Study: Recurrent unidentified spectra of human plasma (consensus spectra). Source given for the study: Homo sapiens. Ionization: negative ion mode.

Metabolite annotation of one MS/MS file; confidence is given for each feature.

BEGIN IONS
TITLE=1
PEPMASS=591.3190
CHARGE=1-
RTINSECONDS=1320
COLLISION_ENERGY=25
591.318 140 C33H43N4O6- (precursor)
467.238 64
466.234 320 C26H32N3O5-
423.249 31
422.245 150 C25H32N3O3-
378.255 32
290.159 49
289.156 417 C16H21N2O3-
258.170 101
257.166 999 C16H21N2O-
255.150 39
168.044 117
124.077 79 C7H10NO-
120.082 47 C8H10N-
END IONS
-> C33H43N4O6-; most likely C33H44N4O6 as [M-H]-. No structure assigned.
Ranked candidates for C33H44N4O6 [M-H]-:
Urobilinogen, CCC1=C(C)C(Cc2[nH]c(Cc3[nH]c(CC4NC(=O)C(C)=C4CC)c(C)c3CCC(=O)O)c(CCC(=O)O)c2C)NC1=O (0.30)
CCC1=C(C)C(Cc2[nH]c(Cc3[nH]c(CC4NC(=O)C(CC)=C4C)c(C)c3CCC(=O)O)c(CCC(=O)O)c2C)NC1=O (0.06)
not listed (0.64)

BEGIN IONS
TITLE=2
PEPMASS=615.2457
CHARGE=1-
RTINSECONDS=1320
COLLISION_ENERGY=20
491.245 33
382.149 55
381.145 334 C21H21N2O5-
338.159 134
337.155 999 C20H21N2O3-
315.135 30
302.122 29
301.119 283 C16H17N2O4-
300.111 54
257.129 40
256.119 28
255.114 203 C15H15N2O2-
254.138 40
253.134 376 C16H17N2O-
END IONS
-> C33H35N4O8-; most likely C33H36N4O8 as [M-H]-. No structure assigned.

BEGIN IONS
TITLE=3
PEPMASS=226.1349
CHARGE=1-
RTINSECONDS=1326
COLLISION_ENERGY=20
226.135 999 C14H16N3- (precursor)
210.103 6 C13H12N3- (loss of CH4)
183.139 20
182.072 14 C11H8N3- (loss of C3H8)
181.160 23
159.093 57 C10H11N2- (loss of C4H5N)
156.056 6 C9H6N3- (loss of C5H10)
145.077 23 C9H9N2- (loss of C5H7N)
135.902 16
98.956 10
96.960 18
93.046 11 C5H5N2-
66.035 8 C4H4N-
END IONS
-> C14H16N3-; most likely C14H17N3 as [M-H]-. No structure assigned.

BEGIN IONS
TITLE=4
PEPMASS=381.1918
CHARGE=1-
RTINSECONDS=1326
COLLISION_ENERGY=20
381.192 199 C20H29O7- (precursor)
337.202 34
335.222 29
209.082 44 C11H13O4-
190.116 65
189.113 999 C9H17O4-
187.061 52 C8H11O5-
185.119 33
171.102 95 C9H15O3-
166.095 28
165.092 395 C10H13O2-
152.996 29
121.102 92 C9H13-
59.014 34
END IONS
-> Formula only (level 4): C20H30O7, [M-H]-.

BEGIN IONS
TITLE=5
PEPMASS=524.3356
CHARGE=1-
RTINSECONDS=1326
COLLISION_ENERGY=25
524.335 379 C25H51NO8P- (precursor)
300.262 160
299.259 999 C18H35O3-
242.079 25
224.069 96 C7H15NO5P-
END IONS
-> C25H51NO8P-; most likely C25H52NO8P as [M-H]-. No structure assigned.

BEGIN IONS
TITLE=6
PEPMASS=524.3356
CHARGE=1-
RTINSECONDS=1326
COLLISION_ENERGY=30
524.335 88 C25H51NO8P- (precursor)
300.262 168
299.259 999 C18H35O3-
242.079 26
224.069 107 C7H15NO5P-
END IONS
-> C25H51NO8P-; most likely C25H52NO8P as [M-H]-. No structure assigned.

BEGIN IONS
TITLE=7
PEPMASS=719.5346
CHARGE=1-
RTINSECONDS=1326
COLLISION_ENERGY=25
660.516 233
659.513 999 C36H72N2O6P- (loss of C2H4O2)
390.198 74
389.194 515
385.152 85
383.152 56
367.180 206
351.215 52
329.233 91 C18H33O5-
223.058 101
205.048 37
168.043 223 C4H11NO4P-
122.985 42 C2H4O4P-
78.959 36
END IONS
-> sphingomyelin; SM 32:1;O2; C37H75N2O6P; [M+HCOO]-.

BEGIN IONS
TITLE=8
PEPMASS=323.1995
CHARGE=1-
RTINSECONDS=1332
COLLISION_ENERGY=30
288.226 121
287.223 999 C16H31O4- (loss of HCl)
279.196 27
269.212 39
78.959 51 CClO2-
END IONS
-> C16H32ClO4-; most likely C16H32O4 as [M+Cl]-. No structure assigned. Likely class: Fatty Acyls.
Ranked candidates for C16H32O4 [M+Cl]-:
8,16-dihydroxyhexadecanoic acid, O=C(O)CCCCCCC(O)CCCCCCCCO (0.16)
7,16-dihydroxyhexadecanoic acid, O=C(O)CCCCCC(O)CCCCCCCCCO (0.15)
10,16-dihydroxyhexadecanoic acid, O=C(O)CCCCCCCCC(O)CCCCCCO (0.13)
not listed (0.56)

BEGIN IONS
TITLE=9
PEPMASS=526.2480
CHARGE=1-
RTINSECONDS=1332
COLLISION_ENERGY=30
526.247 999 C26H40NO8S- (precursor)
447.294 20
446.291 90 C26H40NO5- (loss of SO3)
428.280 11
329.249 14
300.263 11
152.996 10
113.025 14
96.960 426 HO4S-
END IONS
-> C26H40NO8S-; most likely C26H41NO8S as [M-H]-. No structure assigned. Likely class: Steroids and steroid derivatives.
Ranked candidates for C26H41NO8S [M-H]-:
CC(CCC(=O)NCC(=O)O)C1CCC2C3C(O)C=C4CC(OS(=O)(=O)O)CCC4(C)C3CCC12C (0.39)
not listed (0.61)

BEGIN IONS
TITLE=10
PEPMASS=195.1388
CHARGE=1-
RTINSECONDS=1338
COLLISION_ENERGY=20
195.139 999 C12H19O2- (precursor)
179.107 7 C11H15O2- (loss of CH4)
167.144 40 C11H19O- (loss of CO)
151.113 7 C10H15O- (loss of C2H4O)
132.935 5
126.905 7
111.081 7 C7H11O- (loss of C5H8O)
109.066 8 C7H9O- (loss of C5H10O)
104.929 16
57.034 5 C3H5O-
END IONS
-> C12H19O2-; most likely C12H20O2 as [M-H]-. No structure assigned.

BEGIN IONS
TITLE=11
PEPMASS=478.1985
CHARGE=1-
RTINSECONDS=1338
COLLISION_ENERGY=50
285.125 698 C16H17N2O3-
253.135 937 C16H17N2O-
241.135 999 C15H17N2O-
239.119 232 C15H15N2O-
227.119 218 C14H15N2O-
213.104 915 C13H13N2O-
180.067 598 C9H10NO3-
152.072 354 C8H10NO2-
148.077 573 C9H10NO-
136.077 385 C8H10NO-
122.061 301 C7H8NO-
108.046 197 C6H6NO-
96.960 318
59.014 228 C2H3O2-
END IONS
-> C26H28N3O6-; most likely C26H29N3O6 as [M-H]-. No structure assigned. Likely class: Tetrapyrroles and derivatives.
Ranked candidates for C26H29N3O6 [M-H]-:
C=CC1=C(C)C(=Cc2[nH]c(Cc3[nH]c(C=O)c(C)c3CCC(=O)O)c(CCC(=O)O)c2C)NC1=O (0.11)
C=CC1=C(C)C(=O)NC1=Cc1[nH]c(Cc2[nH]c(C=O)c(C)c2CCC(=O)O)c(CCC(=O)O)c1C (0.08)
not listed (0.81)

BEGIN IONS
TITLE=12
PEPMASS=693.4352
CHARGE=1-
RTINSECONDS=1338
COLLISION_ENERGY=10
693.434 999 C40H62NaO8- (precursor)
373.223 12
359.222 96 C22H31O4-
358.205 13
357.264 20 C20H37O5-
357.206 117
336.226 39
335.222 457 C20H31O4-
333.207 34 C20H29O4-
END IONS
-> The ion is C40H62NaO8-. This ion alone may not settle the call.

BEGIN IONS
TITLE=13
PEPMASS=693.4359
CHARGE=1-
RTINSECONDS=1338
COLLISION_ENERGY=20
693.435 67 C40H62NaO8- (precursor)
358.208 27
357.205 250 C20H30NaO4-
339.194 38
336.226 110
335.223 999 C20H31O4-
317.212 21
189.053 95 C9H10NaO3-
END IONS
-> The ion is C40H62NaO8-. This ion alone may not settle the call.

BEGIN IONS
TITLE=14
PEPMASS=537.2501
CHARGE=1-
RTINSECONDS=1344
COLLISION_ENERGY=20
537.249 999 C32H33N4O4- (precursor)
494.264 35
493.260 138 C31H33N4O2- (loss of CO2)
492.251 12
478.235 14
476.277 20
299.140 113 C17H19N2O3-
285.124 98 C16H17N2O3-
255.150 17 C16H19N2O-
253.134 35 C16H17N2O-
252.127 11
251.202 14
241.135 13 C15H17N2O-
239.119 49 C15H15N2O-
END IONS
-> C32H33N4O4-; most likely C32H34N4O4 as [M-H]-. No structure assigned.

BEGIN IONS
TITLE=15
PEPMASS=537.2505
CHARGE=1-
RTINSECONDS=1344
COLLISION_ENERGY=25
537.250 999 C32H33N4O4- (precursor)
494.264 90
493.260 348 C31H33N4O2- (loss of CO2)
478.236 113
477.229 63 C30H29N4O2- (loss of C2H4O2)
465.229 70 C29H29N4O2- (loss of C3H4O2)
299.140 406 C17H19N2O3-
285.125 474 C16H17N2O3-
255.151 87 C16H19N2O-
253.135 176 C16H17N2O-
241.135 146 C15H17N2O-
239.119 235 C15H15N2O-
237.104 70 C15H13N2O-
227.119 81 C14H15N2O-
END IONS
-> The ion is C32H33N4O4-. Likely class: Tetrapyrroles and derivatives.

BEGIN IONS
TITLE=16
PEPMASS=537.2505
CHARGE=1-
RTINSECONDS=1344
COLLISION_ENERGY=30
537.250 400 C32H33N4O4- (precursor)
493.260 366 C31H33N4O2- (loss of CO2)
478.236 193 C30H30N4O2-•
477.229 126 C30H29N4O2- (loss of C2H4O2)
465.229 132 C29H29N4O2- (loss of C3H4O2)
463.214 134 C29H27N4O2- (loss of C3H6O2)
299.140 626 C17H19N2O3-
285.125 999 C16H17N2O3-
255.151 249 C16H19N2O-
253.135 425 C16H17N2O-
241.135 341 C15H17N2O-
239.119 520 C15H15N2O-
237.104 166 C15H13N2O-
227.119 298 C14H15N2O-
END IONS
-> The ion is C32H33N4O4-. Likely class: Tetrapyrroles and derivatives.

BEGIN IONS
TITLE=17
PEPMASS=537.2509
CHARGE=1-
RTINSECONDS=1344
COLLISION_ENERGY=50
463.214 156 C29H27N4O2- (loss of C3H6O2)
285.125 872 C16H17N2O3-
253.135 571 C16H17N2O-
241.135 796 C15H17N2O-
240.124 187
239.119 999 C15H15N2O-
237.104 739 C15H13N2O-
227.119 946 C14H15N2O-
226.112 158 C14H14N2O-•
213.104 541 C13H13N2O-
212.108 307 C14H14NO-
160.065 166 C9H8N2O-•
122.062 393 C7H8NO-
59.014 208 C2H3O2-
END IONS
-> The ion is C32H33N4O4-. Likely class: Tetrapyrroles and derivatives.

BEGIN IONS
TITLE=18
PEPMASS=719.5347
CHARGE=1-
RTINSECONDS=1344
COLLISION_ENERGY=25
660.516 221
659.513 999 C36H72N2O6P- (loss of C2H4O2)
383.220 79 C17H36O7P-
361.238 252 C22H33O4-
359.222 105 C22H31O4-
337.238 68 C20H33O4-
336.226 59
335.222 321 C20H31O4-
217.084 49 C6H18O6P-
187.074 114 C5H16O5P-
183.102 85 C10H15O3-
175.037 91 C3H12O6P-
168.043 221 C4H11NO4P-
165.092 45 C10H13O2-
END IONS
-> sphingomyelin; SM 32:1;O2; C37H75N2O6P; [M+HCOO]-. Only the total of carbons and double bonds is known.

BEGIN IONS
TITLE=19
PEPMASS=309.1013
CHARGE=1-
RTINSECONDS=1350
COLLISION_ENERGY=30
309.101 38 C12H21O7S- (precursor)
227.129 73 C12H19O4- (loss of H2O3S)
178.965 198 C4H3O6S-
90.986 999 C2H3O2S-
80.965 336 HO3S-
71.013 28
63.962 40
END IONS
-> C12H21O7S-; most likely C12H22O7S as [M-H]-. No structure assigned. Likely class: Fatty Acyls.
Ranked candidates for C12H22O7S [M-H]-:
4-(2-ethylhexoxy)-4-oxo-2-sulfobutanoic acid, CCCCC(CC)COC(=O)CC(C(=O)O)S(=O)(=O)O (0.16)
4-(2-ethylhexoxy)-4-oxo-3-sulfobutanoic acid, CCCCC(CC)COC(=O)C(CC(=O)O)S(=O)(=O)O (0.12)
4-octoxy-4-oxo-3-sulfobutanoic acid, CCCCCCCCOC(=O)C(CC(=O)O)S(=O)(=O)O (0.08)
4-octan-2-yloxy-4-oxo-3-sulfobutanoic acid, CCCCCCC(C)OC(=O)C(CC(=O)O)S(=O)(=O)O (0.05)
not listed (0.59)

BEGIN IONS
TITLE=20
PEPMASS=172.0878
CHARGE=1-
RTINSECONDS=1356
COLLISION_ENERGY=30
172.088 498 C10H10N3- (precursor)
170.072 21
157.059 35
156.056 999 C9H6N3- (loss of CH4)
131.061 40
83.931 37
END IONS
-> Tentative composition C10H10N3-.
Ranked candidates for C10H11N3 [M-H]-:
2,4,6-Trimethyl-1,4-dihydropyridine-3,5-dicarbonitrile, CC1=C(C#N)C(C)C(C#N)=C(C)N1 (0.12)
not listed (0.88)

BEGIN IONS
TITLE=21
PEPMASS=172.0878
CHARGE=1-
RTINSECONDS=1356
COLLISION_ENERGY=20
172.088 999 C10H10N3- (precursor)
157.064 22
156.057 270 C9H6N3- (loss of CH4)
131.061 12 C8H7N2- (loss of C2H3N)
127.957 10
END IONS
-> C10H10N3-; most likely C10H11N3 as [M-H]-. No structure assigned.

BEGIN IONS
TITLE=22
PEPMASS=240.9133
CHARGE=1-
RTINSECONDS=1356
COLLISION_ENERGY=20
240.913 186 C6H3Cl2O4S- (precursor)
161.960 49
160.956 999 C6H3Cl2O- (loss of SO3)
END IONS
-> C6H3Cl2O4S-; most likely C6H4Cl2O4S as [M-H]-. No structure assigned.

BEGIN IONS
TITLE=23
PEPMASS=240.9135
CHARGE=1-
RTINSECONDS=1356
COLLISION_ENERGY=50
161.960 69
161.061 144
160.957 999 C6H3Cl2O- (loss of SO3)
160.048 37
159.045 27
146.037 30
124.980 159
117.046 43
79.957 50
78.959 96 CClO2-
END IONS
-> C6H3Cl2O4S-; most likely C6H4Cl2O4S as [M-H]-. No structure assigned.
Ranked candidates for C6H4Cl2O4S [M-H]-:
3,5-dichloro-2-hydroxybenzenesulfonic acid, O=S(=O)(O)c1cc(Cl)cc(Cl)c1O (0.14)
not listed (0.86)

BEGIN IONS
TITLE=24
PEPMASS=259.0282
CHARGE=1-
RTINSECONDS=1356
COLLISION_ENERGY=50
179.071 99 C10H11O3- (loss of SO3)
165.051 77
164.048 999 C9H8O3-•
163.040 24
137.024 41 C7H5O3-
96.960 21
92.026 34
79.957 140
END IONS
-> C10H11O6S-; most likely C10H12O6S as [M-H]-. No structure assigned. Likely class: Organic sulfuric acids and derivatives.
Ranked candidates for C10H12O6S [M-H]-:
C=CCc1cc(OC)c(O)c(OS(=O)(=O)O)c1 (in silico) (0.06)
C=C(C)c1cc(OS(=O)(=O)O)c(OC)cc1O (0.04)
not listed (0.90)

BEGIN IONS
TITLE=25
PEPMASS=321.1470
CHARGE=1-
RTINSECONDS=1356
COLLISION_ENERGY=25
321.146 77 C14H26O6P- (precursor)
277.217 30
174.956 65
146.961 23
96.970 677 H2O4P-
78.959 999 O3P-
END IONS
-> C14H26O6P-; most likely C14H27O6P as [M-H]-. No structure assigned.

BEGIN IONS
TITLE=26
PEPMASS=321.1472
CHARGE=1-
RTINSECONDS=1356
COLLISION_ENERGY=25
321.147 89 C14H26O6P- (precursor)
277.180 31
174.956 21
96.969 452 H2O4P-
78.959 999 O3P-
END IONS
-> C14H26O6P-; most likely C14H27O6P as [M-H]-. No structure assigned.

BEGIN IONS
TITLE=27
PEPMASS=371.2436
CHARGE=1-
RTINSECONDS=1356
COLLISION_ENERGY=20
371.243 983 C20H35O6- (precursor)
330.236 155
329.233 999 C18H33O5- (loss of C2H2O)
312.226 61
311.223 391 C18H31O4- (loss of C2H4O2)
223.029 55
149.009 27
89.043 21
59.014 123 C2H3O2-
END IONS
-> The ion is C20H35O6-.

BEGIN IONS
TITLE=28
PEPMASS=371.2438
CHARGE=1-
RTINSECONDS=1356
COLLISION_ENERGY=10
371.243 999 C20H35O6- (precursor)
329.233 44 C18H33O5- (loss of C2H2O)
311.223 18 C18H31O4- (loss of C2H4O2)
59.014 6 C2H3O2-
END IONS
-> The ion is C20H35O6-.

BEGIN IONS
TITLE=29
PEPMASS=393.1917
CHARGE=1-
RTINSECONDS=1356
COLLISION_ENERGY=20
393.192 578 C21H29O7- (precursor)
375.181 24
349.238 25
295.119 106 C15H19O6- (loss of C6H10O)
277.108 32
276.137 28
266.148 108
265.144 999 C15H21O4-
247.134 53 C15H19O3-
221.155 35
196.074 132 C10H12O4-•
195.066 135 C10H11O4-
127.040 23
END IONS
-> C21H29O7-; most likely C21H30O7 as [M-H]-. No structure assigned.

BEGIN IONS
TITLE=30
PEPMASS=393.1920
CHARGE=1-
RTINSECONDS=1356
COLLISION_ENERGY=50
247.134 380 C15H19O3-
234.096 176
233.119 92 C14H17O3-
221.155 126 C14H21O2-
196.075 438 C10H12O4-•
195.067 999 C10H11O4-
177.056 82 C10H9O3-
153.020 102 C7H5O4-
125.061 180 C7H9O2-
111.009 138 C5H3O3-
99.082 97 C6H11O-
99.046 104 C5H7O2-
83.051 99 C5H7O-
78.960 96
END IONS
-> C21H29O7-; most likely C21H30O7 as [M-H]-. No structure assigned.
Ranked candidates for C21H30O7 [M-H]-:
CC(C)=CCC1(O)C(O)=C(C(=O)CC(C)C)C(=O)C1(O)C(=O)C=CC(C)(C)O (0.19)
CCC(C)C(=O)C1=C(O)C(O)(CC=C(C)C)C(O)(C(=O)C=CC(C)(C)O)C1=O (0.17)
CC(C)=CCC1C(=O)C(C(=O)CC(C)C)=C(O)C1(O)C(=O)C=CC(C)(C)OO (0.16)
not listed (0.48)

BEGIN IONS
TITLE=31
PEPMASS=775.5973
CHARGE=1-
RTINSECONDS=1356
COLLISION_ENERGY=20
775.595 23 C42H84N2O8P- (precursor)
716.580 200
715.575 999 C40H80N2O6P- (loss of C2H4O2)
329.249 170 C22H33O2-
327.233 32
303.233 62 C20H31O2-
255.232 20
253.217 27
122.985 27
112.985 52
END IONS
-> [M+HCOO]- of SM 36:1;O2, C41H83N2O6P (rule-based lipid annotation).

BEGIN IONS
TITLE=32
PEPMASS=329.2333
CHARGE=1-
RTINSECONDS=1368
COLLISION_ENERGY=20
329.233 999 C18H33O5- (precursor)
287.223 129 C16H31O4- (loss of C2H2O)
270.216 129
269.212 954 C16H29O3- (loss of C2H4O2)
59.014 118 C2H3O2-
END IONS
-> The ion is C18H33O5-. Likely class: Fatty Acyls.

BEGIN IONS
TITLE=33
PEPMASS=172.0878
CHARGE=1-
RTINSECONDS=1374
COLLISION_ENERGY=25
172.088 999 C10H10N3- (precursor)
157.063 25
156.057 766 C9H6N3- (loss of CH4)
131.061 34 C8H7N2- (loss of C2H3N)
127.957 21
83.931 17
END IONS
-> Tentative composition C10H10N3-.
Ranked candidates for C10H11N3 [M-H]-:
2,4,6-Trimethyl-1,4-dihydropyridine-3,5-dicarbonitrile, CC1=C(C#N)C(C)C(C#N)=C(C)N1 (0.12)
not listed (0.88)
